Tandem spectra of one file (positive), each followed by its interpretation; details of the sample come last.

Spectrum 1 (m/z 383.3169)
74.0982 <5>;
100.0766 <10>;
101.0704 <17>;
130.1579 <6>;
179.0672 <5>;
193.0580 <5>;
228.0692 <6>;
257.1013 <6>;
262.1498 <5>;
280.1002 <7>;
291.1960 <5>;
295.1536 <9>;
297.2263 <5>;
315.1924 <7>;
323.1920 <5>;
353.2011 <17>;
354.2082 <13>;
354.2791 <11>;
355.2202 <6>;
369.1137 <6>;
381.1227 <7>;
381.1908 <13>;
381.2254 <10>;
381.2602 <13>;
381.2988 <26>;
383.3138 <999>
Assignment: Not annotated. Eluted at 3081 s.

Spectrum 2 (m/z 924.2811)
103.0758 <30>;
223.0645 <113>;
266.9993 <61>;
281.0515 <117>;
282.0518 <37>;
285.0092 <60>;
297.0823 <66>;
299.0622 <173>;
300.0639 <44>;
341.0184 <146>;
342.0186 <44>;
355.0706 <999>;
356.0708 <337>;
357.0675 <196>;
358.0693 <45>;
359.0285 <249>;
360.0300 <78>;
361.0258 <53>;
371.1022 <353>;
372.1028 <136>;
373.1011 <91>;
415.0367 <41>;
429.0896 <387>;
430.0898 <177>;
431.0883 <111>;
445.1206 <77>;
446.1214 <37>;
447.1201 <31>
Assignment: Not annotated. Eluted at 3136 s.

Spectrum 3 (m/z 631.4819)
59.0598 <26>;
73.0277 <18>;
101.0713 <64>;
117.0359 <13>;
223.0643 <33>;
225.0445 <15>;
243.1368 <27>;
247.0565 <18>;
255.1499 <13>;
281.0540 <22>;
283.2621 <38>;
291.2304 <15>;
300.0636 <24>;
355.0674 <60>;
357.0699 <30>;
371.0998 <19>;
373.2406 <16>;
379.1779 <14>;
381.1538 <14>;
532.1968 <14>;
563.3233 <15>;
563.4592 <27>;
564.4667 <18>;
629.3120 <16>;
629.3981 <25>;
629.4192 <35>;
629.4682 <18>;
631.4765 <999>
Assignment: Not annotated. Eluted at 3217 s.

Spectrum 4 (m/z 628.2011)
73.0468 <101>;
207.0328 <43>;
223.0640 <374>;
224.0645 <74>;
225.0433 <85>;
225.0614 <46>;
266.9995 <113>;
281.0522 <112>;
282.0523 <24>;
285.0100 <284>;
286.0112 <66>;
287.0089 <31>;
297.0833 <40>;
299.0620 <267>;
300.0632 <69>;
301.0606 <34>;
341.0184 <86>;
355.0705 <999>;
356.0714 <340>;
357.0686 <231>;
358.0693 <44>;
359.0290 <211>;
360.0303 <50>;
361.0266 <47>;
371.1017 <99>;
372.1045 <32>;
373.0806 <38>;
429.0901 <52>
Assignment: No annotation. Eluted at 3122 s.

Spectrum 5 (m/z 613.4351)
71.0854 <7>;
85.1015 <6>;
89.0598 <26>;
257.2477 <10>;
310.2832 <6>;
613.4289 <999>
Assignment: C32H62NaO9+; most likely C32H62O9 as [M+Na]+. No structure assigned. This ion alone may not settle the call. Confidence 0.92. Eluted at 3057 s.
Peak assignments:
  613.4289 C32H62NaO9+ (precursor)
  257.2477 C16H33O2+
  85.1015 C6H13+
  71.0854 C5H11+

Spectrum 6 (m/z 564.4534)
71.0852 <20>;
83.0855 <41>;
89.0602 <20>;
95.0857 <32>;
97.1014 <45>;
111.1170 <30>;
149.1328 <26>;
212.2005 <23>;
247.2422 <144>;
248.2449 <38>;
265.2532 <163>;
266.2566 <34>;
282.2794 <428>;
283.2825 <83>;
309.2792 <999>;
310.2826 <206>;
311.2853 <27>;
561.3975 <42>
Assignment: Composition C30H62NO8+; not identified further. Class: Fatty Acyls. Confidence 0.99. Eluted at 3067 s.
Peak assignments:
  309.2792 C20H37O2+
  282.2794 C18H36NO+
  265.2532 C18H33O+
  247.2422 C18H31+
  97.1014 C7H13+
  83.0855 C6H11+

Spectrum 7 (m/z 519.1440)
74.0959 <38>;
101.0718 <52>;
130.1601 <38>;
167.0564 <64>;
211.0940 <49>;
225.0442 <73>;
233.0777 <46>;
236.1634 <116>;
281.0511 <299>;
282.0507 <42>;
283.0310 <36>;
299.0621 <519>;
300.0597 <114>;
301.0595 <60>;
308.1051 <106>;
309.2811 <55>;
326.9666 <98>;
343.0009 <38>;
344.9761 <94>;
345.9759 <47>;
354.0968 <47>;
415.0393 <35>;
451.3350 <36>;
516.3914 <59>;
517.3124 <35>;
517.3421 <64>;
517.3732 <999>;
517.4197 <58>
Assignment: Unknown. Eluted at 3221 s.

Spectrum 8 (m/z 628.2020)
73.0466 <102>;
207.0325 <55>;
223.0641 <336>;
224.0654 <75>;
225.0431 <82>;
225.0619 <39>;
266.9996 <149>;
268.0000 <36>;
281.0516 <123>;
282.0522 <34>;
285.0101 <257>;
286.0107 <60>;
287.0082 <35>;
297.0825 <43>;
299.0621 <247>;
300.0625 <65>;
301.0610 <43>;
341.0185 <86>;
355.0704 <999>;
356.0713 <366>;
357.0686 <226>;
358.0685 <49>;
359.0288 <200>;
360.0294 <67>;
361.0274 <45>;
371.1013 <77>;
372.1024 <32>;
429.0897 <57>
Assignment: Unassigned. Eluted at 3124 s.

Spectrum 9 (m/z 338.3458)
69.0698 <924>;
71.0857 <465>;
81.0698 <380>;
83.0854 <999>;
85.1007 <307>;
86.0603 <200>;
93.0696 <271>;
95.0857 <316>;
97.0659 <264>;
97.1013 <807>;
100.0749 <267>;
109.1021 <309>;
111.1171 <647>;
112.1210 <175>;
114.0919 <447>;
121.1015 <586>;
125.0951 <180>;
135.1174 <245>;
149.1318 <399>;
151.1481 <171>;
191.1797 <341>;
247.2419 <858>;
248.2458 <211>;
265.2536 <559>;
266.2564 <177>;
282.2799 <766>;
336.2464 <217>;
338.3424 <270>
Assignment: C22H44NO+; most likely C22H43NO as [M+H]+. No structure assigned. Confidence 1.00. Eluted at 3249 s.
Peak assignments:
  338.3424 C22H44NO+ (precursor)
  282.2799 C18H36NO+ loss of C4H8
  265.2536 C18H33O+ loss of C4H11N
  151.1481 C11H19+ loss of C11H25NO
  149.1318 C11H17+ loss of C11H27NO
  135.1174 C10H15+
  121.1015 C9H13+
  114.0919 C6H12NO+
  111.1171 C8H15+
  109.1021 C8H13+
  100.0749 C5H10NO+
  97.1013 C7H13+
  95.0857 C7H11+
  93.0696 C7H9+
  86.0603 C4H8NO+
  85.1007 C6H13+
  83.0854 C6H11+
  81.0698 C6H9+
  71.0857 C5H11+
  69.0698 C5H9+

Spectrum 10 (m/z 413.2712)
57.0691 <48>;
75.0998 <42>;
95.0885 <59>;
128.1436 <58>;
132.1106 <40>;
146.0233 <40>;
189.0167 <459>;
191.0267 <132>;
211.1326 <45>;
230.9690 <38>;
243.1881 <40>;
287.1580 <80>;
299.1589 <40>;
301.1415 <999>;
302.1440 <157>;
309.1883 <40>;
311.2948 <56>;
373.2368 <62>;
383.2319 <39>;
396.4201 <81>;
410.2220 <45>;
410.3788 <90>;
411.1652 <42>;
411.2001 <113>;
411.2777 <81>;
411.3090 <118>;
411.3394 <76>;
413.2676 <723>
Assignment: C24H38NaO4+; most likely C24H38O4 as [M+Na]+. No structure assigned. Confidence 0.90. Eluted at 3184 s.
Ranked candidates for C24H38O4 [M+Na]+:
  Dioctyl Phthalate, CCCCCCCCOC(=O)c1ccccc1C(=O)OCCCCCCCC, p=35%
  Diisooctyl phthalate, CC(C)CCCCCOC(=O)c1ccccc1C(=O)OCCCCCC(C)C, p=12%
  2-O-(2-ethylhexyl) 1-O-octyl benzene-1,2-dicarboxylate, CCCCCCCCOC(=O)c1ccccc1C(=O)OCC(CC)CCCC, p=4%
  CCCCCCC(C)OC(=O)c1ccccc1C(=O)OC(C)CCCCCC, p=3%
  something else, p=46%
Peak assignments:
  413.2676 C24H38NaO4+ (precursor)
  301.1415 C16H22NaO4+ loss of C8H16
  211.1326 C12H19O3+
  189.0167 C8H6NaO4+
  57.0691 C4H9+

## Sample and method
Instrument: maXis
Study design: Paired omics dataset of Pseudomonas, Streptomyces and Nocardia strains grown in different media, with medium controls and blanks. Metabolites were profiled by LC-MS for molecular networking.
Preparation in this study: Cultures grown in DMBgly, KsB, MM9 or R4 media; extracts analysed by LC-MS/MS on a maXis qTOF.
Run type: medium control
Medium: MM9
Title: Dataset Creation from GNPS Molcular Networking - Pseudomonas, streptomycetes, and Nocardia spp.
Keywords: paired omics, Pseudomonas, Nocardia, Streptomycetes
